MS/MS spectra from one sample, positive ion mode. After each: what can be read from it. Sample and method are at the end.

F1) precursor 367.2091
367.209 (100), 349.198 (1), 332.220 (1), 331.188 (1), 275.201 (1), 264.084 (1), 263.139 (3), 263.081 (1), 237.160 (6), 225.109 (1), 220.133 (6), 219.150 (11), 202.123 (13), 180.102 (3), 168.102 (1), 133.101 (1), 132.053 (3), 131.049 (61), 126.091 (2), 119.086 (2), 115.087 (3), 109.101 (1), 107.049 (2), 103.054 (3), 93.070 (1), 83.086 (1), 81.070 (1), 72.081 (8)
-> C18H32NaO6+; most likely C18H32O6 as [M+Na]+. No structure assigned. This ion alone may not settle the call. RT = 248 s.
Peak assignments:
- 103.054 = C8H7+
- 107.049 = C7H7O+
- 131.049 = C9H7O+
- 367.209 = precursor

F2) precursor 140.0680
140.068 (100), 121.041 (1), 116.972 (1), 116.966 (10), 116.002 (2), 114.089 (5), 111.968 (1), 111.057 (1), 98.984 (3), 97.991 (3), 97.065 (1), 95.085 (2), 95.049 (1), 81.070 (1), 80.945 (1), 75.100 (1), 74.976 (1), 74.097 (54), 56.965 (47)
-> Unassigned. RT = 254 s

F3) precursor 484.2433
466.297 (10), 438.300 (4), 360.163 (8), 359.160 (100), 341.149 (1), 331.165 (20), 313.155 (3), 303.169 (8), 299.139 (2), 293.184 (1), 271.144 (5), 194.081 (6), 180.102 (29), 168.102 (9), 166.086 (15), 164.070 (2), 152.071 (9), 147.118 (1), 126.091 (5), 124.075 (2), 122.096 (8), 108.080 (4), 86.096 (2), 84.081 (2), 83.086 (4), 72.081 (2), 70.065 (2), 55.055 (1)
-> The ion is C26H34N3O6+. Class: Tetrapyrroles and derivatives. Possibly formed in the source. RT = 252 s.
Peak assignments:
- 108.080 = C7H10N+
- 122.096 = C8H12N+
- 126.091 = C7H12NO+
- 152.071 = C8H10NO2+
- 166.086 = C9H12NO2+
- 168.102 = C9H14NO2+
- 180.102 = C10H14NO2+
- 194.081 = C10H12NO3+
- 271.144 = C16H19N2O2+
- 303.169 = C17H23N2O3+
- 331.165 = C18H23N2O4+
- 359.160 = C19H23N2O5+

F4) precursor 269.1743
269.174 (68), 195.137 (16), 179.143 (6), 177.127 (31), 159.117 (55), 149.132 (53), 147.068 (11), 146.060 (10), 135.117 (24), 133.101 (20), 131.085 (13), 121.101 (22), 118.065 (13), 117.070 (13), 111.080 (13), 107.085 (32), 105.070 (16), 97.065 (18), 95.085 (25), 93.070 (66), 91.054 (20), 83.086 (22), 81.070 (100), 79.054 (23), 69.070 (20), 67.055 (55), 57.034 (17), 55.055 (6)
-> The ion is C15H25O4+. RT = 253 s.
Peak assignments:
- 55.055 = C4H7+
- 57.034 = C3H5O+
- 67.055 = C5H7+
- 69.070 = C5H9+
- 79.054 = C6H7+
- 81.070 = C6H9+
- 83.086 = C6H11+
- 91.054 = C7H7+
- 93.070 = C7H9+
- 95.085 = C7H11+
- 97.065 = C6H9O+
- 105.070 = C8H9+
- 107.085 = C8H11+
- 111.080 = C7H11O+
- 117.070 = C9H9+
- 121.101 = C9H13+
- 131.085 = C10H11+
- 133.101 = C10H13+
- 135.117 = C10H15+
- 149.132 = C11H17+
- 159.117 = C12H15+
- 177.127 = C12H17O+ (C3H8O3 lost)
- 179.143 = C12H19O+ (C3H6O3 lost)
- 195.137 = C12H19O2+ (C3H6O2 lost)
- 269.174 = precursor

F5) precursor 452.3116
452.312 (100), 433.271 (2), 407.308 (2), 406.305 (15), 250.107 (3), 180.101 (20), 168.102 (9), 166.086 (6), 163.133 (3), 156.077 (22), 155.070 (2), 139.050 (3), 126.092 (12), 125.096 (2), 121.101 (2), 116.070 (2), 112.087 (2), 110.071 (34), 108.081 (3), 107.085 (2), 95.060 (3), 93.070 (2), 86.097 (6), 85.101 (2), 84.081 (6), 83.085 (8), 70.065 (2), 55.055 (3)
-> C24H42N3O5+; most likely C24H41N3O5 as [M+H]+. No structure assigned. RT = 250 s.
Structure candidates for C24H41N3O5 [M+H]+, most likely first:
- O=C(CCCCCCCC1OC1CCCCCCCCO)NC(Cc1cnc[nH]1)C(=O)O (in silico) (0.08)
- O=C(O)CCCCCCCCCCCCCCCCC(=O)NC(Cc1cnc[nH]1)C(=O)O (in silico) (0.08)
- other (0.84)
Peak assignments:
- 55.055 = C4H7+
- 70.065 = C4H8N+
- 83.085 = C6H11+
- 84.081 = C5H10N+
- 85.101 = C6H13+
- 86.097 = C5H12N+
- 93.070 = C7H9+
- 95.060 = C5H7N2+
- 107.085 = C8H11+
- 108.081 = C7H10N+
- 110.071 = C5H8N3+
- 112.087 = C5H10N3+
- 116.070 = C5H10NO2+
- 121.101 = C9H13+
- 125.096 = C8H13O+
- 126.092 = C7H12NO+
- 139.050 = C6H7N2O2+
- 155.070 = C8H11O3+
- 156.077 = C6H10N3O2+
- 163.133 = C8H19O3+
- 166.086 = C9H12NO2+
- 168.102 = C9H14NO2+
- 180.101 = C10H14NO2+
- 250.107 = C13H16NO4+
- 406.305 = C23H40N3O3+ (CH2O2 lost)
- 452.312 = precursor

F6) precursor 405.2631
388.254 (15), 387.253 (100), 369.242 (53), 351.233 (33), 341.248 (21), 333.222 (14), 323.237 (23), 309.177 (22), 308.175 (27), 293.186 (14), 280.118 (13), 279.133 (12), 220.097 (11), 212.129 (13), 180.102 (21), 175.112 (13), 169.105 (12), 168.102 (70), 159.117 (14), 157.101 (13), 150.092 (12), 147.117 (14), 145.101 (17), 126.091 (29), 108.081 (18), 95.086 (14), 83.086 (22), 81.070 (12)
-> The ion is C24H37O5+. RT = 252 s.
Structure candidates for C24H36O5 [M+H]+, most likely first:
- 2beta,3beta-Dihydroxy-6-oxo-5alpha-chol-7-en-24-oic acid, CC(CCC(=O)O)C1CCC2C3=CC(=O)C4CC(O)C(O)CC4(C)C3CCC21C (0.10)
- 3alpha,11-Dihydroxy-12-oxo-5beta-chol-9(11)-en-24-oic Acid, CC(CCC(=O)O)C1CCC2C3CCC4CC(O)CCC4(C)C3=C(O)C(=O)C12C (0.05)
- 3alpha-Hydroxy-1,7-dioxo-5beta-cholan-24-oic Acid, CC(CCC(=O)O)C1CCC2C3C(=O)CC4CC(O)CC(=O)C4(C)C3CCC12C (0.04)
- 7beta-hydroxy-3,12-dioxo-5beta-cholan-24-oate, CC(CCC(=O)O)C1CCC2C3C(O)CC4CC(=O)CCC4(C)C3CC(=O)C12C (0.04)
- CC(CCC(=O)O)C1CCC2C3C(=CC(=O)C12C)C1(C)CCC(O)CC1CC3O (0.03)
- other (0.74)
Peak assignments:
- 81.070 = C6H9+
- 83.086 = C6H11+
- 95.086 = C7H11+
- 145.101 = C11H13+
- 147.117 = C11H15+
- 157.101 = C12H13+
- 159.117 = C12H15+
- 175.112 = C12H15O+
- 323.237 = C23H31O+ (CH6O4 lost)
- 333.222 = C24H29O+ (H8O4 lost)
- 341.248 = C23H33O2+ (CH2O2 + H2O lost)
- 351.233 = C24H31O2+ (3 H2O lost)
- 369.242 = C24H33O3+ (2 H2O lost)
- 387.253 = C24H35O4+ (H2O lost)

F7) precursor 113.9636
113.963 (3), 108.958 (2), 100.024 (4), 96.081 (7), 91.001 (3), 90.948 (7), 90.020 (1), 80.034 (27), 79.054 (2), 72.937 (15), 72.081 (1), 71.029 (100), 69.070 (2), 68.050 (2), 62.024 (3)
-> Not annotated. RT = 255 s

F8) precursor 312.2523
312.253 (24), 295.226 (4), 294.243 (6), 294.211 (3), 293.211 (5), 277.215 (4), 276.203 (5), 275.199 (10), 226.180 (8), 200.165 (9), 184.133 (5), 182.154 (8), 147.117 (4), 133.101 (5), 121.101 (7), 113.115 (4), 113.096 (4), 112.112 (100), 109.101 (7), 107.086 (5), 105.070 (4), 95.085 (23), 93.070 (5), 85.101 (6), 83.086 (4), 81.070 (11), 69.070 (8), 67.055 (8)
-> The ion is C18H34NO3+. RT = 253 s.
Peak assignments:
- 67.055 = C5H7+
- 69.070 = C5H9+
- 81.070 = C6H9+
- 83.086 = C6H11+
- 85.101 = C6H13+
- 93.070 = C7H9+
- 95.085 = C7H11+
- 107.086 = C8H11+
- 109.101 = C8H13+
- 112.112 = C7H14N+
- 113.096 = C7H13O+
- 121.101 = C9H13+
- 133.101 = C10H13+
- 147.117 = C11H15+
- 182.154 = C11H20NO+
- 184.133 = C10H18NO2+
- 200.165 = C11H22NO2+
- 226.180 = C13H24NO2+ (C5H10O lost)
- 294.243 = C18H32NO2+ (H2O lost)
- 312.253 = precursor

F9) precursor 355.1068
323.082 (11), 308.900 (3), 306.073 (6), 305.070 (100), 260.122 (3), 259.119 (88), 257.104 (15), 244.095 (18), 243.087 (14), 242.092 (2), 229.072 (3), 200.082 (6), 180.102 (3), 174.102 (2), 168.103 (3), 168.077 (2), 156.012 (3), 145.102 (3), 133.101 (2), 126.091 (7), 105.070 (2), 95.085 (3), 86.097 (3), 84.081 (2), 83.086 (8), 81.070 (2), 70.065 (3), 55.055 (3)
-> C14H19N4O5S+; most likely C14H18N4O5S as [M+H]+. No structure assigned. RT = 246 s.
Peak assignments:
- 83.086 = C6H11+
- 126.091 = C7H12NO+
- 200.082 = C11H10N3O+
- 243.087 = C12H11N4O2+
- 244.095 = C12H12N4O2+•
- 257.104 = C13H13N4O2+ (CH6O3S lost)
- 259.119 = C13H15N4O2+ (CH4O3S lost)
- 305.070 = C13H13N4O3S+ (CH6O2 lost)
- 323.082 = C13H15N4O4S+ (CH4O lost)

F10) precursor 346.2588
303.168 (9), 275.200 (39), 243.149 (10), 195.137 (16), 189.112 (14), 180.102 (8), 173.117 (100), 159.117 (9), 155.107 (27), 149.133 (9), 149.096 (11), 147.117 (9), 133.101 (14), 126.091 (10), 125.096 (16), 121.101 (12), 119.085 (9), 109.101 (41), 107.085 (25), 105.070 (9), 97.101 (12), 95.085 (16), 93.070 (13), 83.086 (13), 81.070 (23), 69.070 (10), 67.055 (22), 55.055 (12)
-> C18H36NO5+; most likely C18H32O5 as [M+NH4]+. No structure assigned. Class: Fatty Acyls. RT = 251 s.
Peak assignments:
- 55.055 = C4H7+
- 67.055 = C5H7+
- 69.070 = C5H9+
- 81.070 = C6H9+
- 83.086 = C6H11+
- 93.070 = C7H9+
- 95.085 = C7H11+
- 97.101 = C7H13+
- 105.070 = C8H9+
- 107.085 = C8H11+
- 109.101 = C8H13+
- 119.085 = C9H11+
- 121.101 = C9H13+
- 125.096 = C8H13O+
- 133.101 = C10H13+
- 147.117 = C11H15+
- 149.096 = C10H13O+
- 149.133 = C11H17+
- 155.107 = C9H15O2+
- 159.117 = C12H15+
- 173.117 = C9H17O3+
- 180.102 = C10H14NO2+
- 189.112 = C9H17O4+
- 275.200 = C18H27O2+ (H9NO3 lost)

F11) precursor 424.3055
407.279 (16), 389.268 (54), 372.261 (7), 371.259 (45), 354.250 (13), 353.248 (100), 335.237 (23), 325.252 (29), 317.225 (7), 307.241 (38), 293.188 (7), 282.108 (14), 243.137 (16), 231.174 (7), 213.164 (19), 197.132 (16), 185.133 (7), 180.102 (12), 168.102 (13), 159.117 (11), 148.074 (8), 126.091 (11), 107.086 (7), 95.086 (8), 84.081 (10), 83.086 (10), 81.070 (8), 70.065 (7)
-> The ion is C24H42NO5+. Class: Steroids and steroid derivatives. RT = 249 s.
Peak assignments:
- 81.070 = C6H9+
- 83.086 = C6H11+
- 95.086 = C7H11+
- 107.086 = C8H11+
- 159.117 = C12H15+
- 168.102 = C9H14NO2+
- 180.102 = C10H14NO2+
- 185.133 = C14H17+
- 197.132 = C15H17+
- 213.164 = C16H21+
- 231.174 = C16H23O+
- 307.241 = C23H31+
- 325.252 = C23H33O+ (CH9NO4 lost)
- 335.237 = C24H31O+ (H11NO4 lost)
- 353.248 = C24H33O2+ (H9NO3 lost)
- 371.259 = C24H35O3+ (2 H2O + NH3 lost)
- 389.268 = C24H37O4+ (H2O + NH3 lost)
- 407.279 = C24H39O5+ (NH3 lost)

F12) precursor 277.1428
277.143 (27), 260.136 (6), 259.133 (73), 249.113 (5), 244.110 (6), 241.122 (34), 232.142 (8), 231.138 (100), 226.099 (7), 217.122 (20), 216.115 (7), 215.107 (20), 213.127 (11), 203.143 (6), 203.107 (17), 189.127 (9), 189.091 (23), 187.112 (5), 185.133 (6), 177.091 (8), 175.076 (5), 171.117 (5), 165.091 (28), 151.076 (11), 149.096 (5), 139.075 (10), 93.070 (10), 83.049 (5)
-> C16H21O4+; most likely C16H20O4 as [M+H]+. No structure assigned. RT = 249 s.
Structure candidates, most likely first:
- CC1=C(C)C(=O)C(CCC2(C)CCC(=O)O2)=C(C)C1=O as [M+H]+ (0.21)
- CC(=CCC1=C(C)C(=O)C(C)=C(C)C1=O)CCC(=O)O as [M+H]+ (0.16)
- Tocopheronic acid, CC1=C(C)C(=O)C(CCC(C)(O)CCC(=O)O)=C(C)C1=O as [M+H-H2O]+ (0.07)
- other (0.56)
Peak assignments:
- 83.049 = C5H7O+
- 93.070 = C7H9+
- 139.075 = C8H11O2+
- 149.096 = C10H13O+
- 151.076 = C9H11O2+
- 165.091 = C10H13O2+
- 171.117 = C13H15+
- 175.076 = C11H11O2+
- 177.091 = C11H13O2+
- 185.133 = C14H17+ (C2H4O4 lost)
- 187.112 = C13H15O+ (C3H6O3 lost)
- 189.091 = C12H13O2+ (C4H8O2 lost)
- 189.127 = C13H17O+ (C3H4O3 lost)
- 203.107 = C13H15O2+ (C3H6O2 lost)
- 203.143 = C14H19O+ (C2H2O3 lost)
- 213.127 = C15H17O+ (CH2O2 + H2O lost)
- 215.107 = C14H15O2+ (C2H6O2 lost)
- 217.122 = C14H17O2+ (C2H4O2 lost)
- 231.138 = C15H19O2+ (CH2O2 lost)
- 241.122 = C16H17O2+ (2 H2O lost)
- 249.113 = C14H17O4+ (C2H4 lost)
- 259.133 = C16H19O3+ (H2O lost)
- 277.143 = precursor

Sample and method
Organism or sample type: Homo sapiens
Mass spectrometer: Q Exactive
Sample metadata: method: C18 RP UHPLC positive, Q Exactive; treatment: stored in buffer; material: stool
Data set: Neurogerm Core buffer-stored samples.
